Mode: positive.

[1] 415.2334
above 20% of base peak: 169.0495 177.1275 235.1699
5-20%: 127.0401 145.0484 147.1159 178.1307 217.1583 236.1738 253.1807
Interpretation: Likely formula C21H34O8 ([M+H]+, ion C21H35O8+). Class: Prenol lipids. Estimated probability 0.98. RT 223 s.
Fragment ions: m/z 169.0495 C8H9O4+ | m/z 177.1275 C12H17O+ | m/z 217.1583 C15H21O+ | m/z 235.1699 C15H23O2+ | m/z 253.1807 C15H25O3+

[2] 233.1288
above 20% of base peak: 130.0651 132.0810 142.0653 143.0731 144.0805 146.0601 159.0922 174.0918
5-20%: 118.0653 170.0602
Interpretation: Neutral formula C13H16N2O2 ([M+H]+); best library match Tryptophan ethyl ester, SMILES CCOC(=O)C(N)Cc1c[nH]c2ccccc12. RT 222 s.
Fragment ions: m/z 118.0653 C8H8N+ | m/z 130.0651 C9H8N+ indolylmethyl (quinolinium) | m/z 132.0810 C9H10N+ | m/z 142.0653 C10H8N+ (loss of C3H9NO2) | m/z 143.0731 C10H9N+• | m/z 144.0805 C10H10N+ (loss of C3H7NO2) | m/z 146.0601 C9H8NO+ (loss of C4H9NO) | m/z 159.0922 C10H11N2+ tryptophan immonium | m/z 170.0602 C11H8NO+ (loss of C2H9NO) | m/z 174.0918 C11H12NO+ (loss of C2H5NO)

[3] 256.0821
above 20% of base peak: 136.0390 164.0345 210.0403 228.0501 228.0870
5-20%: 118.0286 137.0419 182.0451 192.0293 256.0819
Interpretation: Likely formula C11H13NO6 ([M+H]+, ion C11H14NO6+). Class: Pyridines and derivatives. Estimated probability 0.90. RT 237 s.
Fragment ions: m/z 118.0286 C7H4NO+ | m/z 136.0390 C7H6NO2+ | m/z 164.0345 C8H6NO3+ (loss of C3H8O3) | m/z 182.0451 C8H8NO4+ (loss of C3H6O2) | m/z 192.0293 C9H6NO4+ (loss of C2H8O2) | m/z 210.0403 C9H8NO5+ (loss of C2H6O) | m/z 228.0501 C9H10NO6+ (loss of C2H4) | m/z 228.0870 C10H14NO5+ (loss of CO) | m/z 256.0819 C11H14NO6+ (precursor)

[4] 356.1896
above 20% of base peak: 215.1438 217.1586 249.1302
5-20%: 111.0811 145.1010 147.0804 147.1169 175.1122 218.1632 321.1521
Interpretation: Composition C18H30NO4S+; not identified further. Estimated probability 0.93. RT 219 s.
Fragment ions: m/z 111.0811 C7H11O+ | m/z 145.1010 C11H13+ | m/z 147.0804 C10H11O+ | m/z 147.1169 C11H15+ | m/z 175.1122 C12H15O+ | m/z 215.1438 C15H19O+ | m/z 217.1586 C15H21O+ | m/z 249.1302 C15H21OS+ | m/z 321.1521 C18H25O3S+ (loss of H2O + NH3)

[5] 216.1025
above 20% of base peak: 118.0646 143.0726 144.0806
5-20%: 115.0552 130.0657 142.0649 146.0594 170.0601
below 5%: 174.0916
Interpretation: Composition C13H14NO2+; not identified further. Class: Indoles and derivatives. Estimated probability 1.00. RT 222 s.
Fragment ions: m/z 115.0552 C9H7+ | m/z 118.0646 C8H8N+ (loss of C5H6O2) | m/z 130.0657 C9H8N+ (loss of C4H6O2) | m/z 142.0649 C10H8N+ (loss of C3H6O2) | m/z 143.0726 C10H9N+• | m/z 144.0806 C10H10N+ (loss of C3H4O2) | m/z 146.0594 C9H8NO+ (loss of C4H6O) | m/z 170.0601 C11H8NO+ (loss of C2H6O) | m/z 174.0916 C11H12NO+ (loss of C2H2O)

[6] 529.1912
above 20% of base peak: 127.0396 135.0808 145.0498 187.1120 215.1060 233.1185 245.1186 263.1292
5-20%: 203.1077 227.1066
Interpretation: Likely formula C24H32O13 ([M+H]+, ion C24H33O13+). Class: Prenol lipids. Estimated probability 0.96. RT 237 s.
Candidates for C24H32O13 [M+H]+, with the chance of each: CC(C=CC1(O)C(C)=CC(=O)CC1(C)COC1OC(COC(=O)CC(=O)O)C(O)C(O)C1O)=CC(=O)O (in silico): 0.13 | other: 0.87
Fragment ions: m/z 127.0396 C6H7O3+ | m/z 135.0808 C9H11O+ | m/z 145.0498 C6H9O4+ | m/z 187.1120 C13H15O+ | m/z 203.1077 C13H15O2+ | m/z 215.1060 C14H15O2+ | m/z 227.1066 C15H15O2+ | m/z 233.1185 C14H17O3+

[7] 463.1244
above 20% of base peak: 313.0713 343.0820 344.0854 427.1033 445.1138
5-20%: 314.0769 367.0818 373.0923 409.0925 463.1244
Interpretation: Tentative: Scoparin (C22H22O11, [M+H]+), COc1cc(-c2cc(=O)c3c(O)cc(O)c(C4OC(CO)C(O)C(O)C4O)c3o2)ccc1O, or a close isomer. The isomer Isoscoparin (COc1cc(-c2cc(=O)c3c(O)c(C4OC(CO)C(O)C(O)C4O)c(O)cc3o2)ccc1O) fits about as well. Belongs to Phenylpropanoids and polyketides / Flavonoids. RT 232 s.
Fragment ions: m/z 313.0713 C17H13O6+ | m/z 343.0820 C18H15O7+ | m/z 367.0818 C20H15O7+ (loss of C2H8O4) | m/z 373.0923 C19H17O8+ (loss of C3H6O3) | m/z 409.0925 C22H17O8+ (loss of 3 H2O) | m/z 427.1033 C22H19O9+ (loss of 2 H2O) | m/z 445.1138 C22H21O10+ (loss of H2O) | m/z 463.1244 C22H23O11+ (precursor)

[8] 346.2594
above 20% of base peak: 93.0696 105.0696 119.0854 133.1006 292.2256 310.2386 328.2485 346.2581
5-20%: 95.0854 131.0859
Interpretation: Likely formula C18H35NO5 ([M+H]+, ion C18H36NO5+). Estimated probability 0.93. RT 237 s.
Candidates for C18H35NO5 [M+H]+, with the chance of each: CC1NC(CCC(O)CCCCCCC(O)CC(=O)O)CCC1O: 0.09 | Broussonetine D, O=C(CCCCO)CCCCCCCCC1NC(CO)C(O)C1O: 0.03 | other: 0.88
Fragment ions: m/z 93.0696 C7H9+ | m/z 95.0854 C7H11+ | m/z 105.0696 C8H9+ | m/z 119.0854 C9H11+ | m/z 131.0859 C10H11+ | m/z 133.1006 C10H13+ | m/z 310.2386 C18H32NO3+ (loss of 2 H2O) | m/z 328.2485 C18H34NO4+ (loss of H2O) | m/z 346.2581 C18H36NO5+ (precursor)

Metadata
Source given for the study: food metagenome
Acquired on: maXis
Method: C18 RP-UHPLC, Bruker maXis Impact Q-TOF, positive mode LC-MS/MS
Extract: ethanol
Material: food and beverage
Title: Global Foodomics dataset 3500
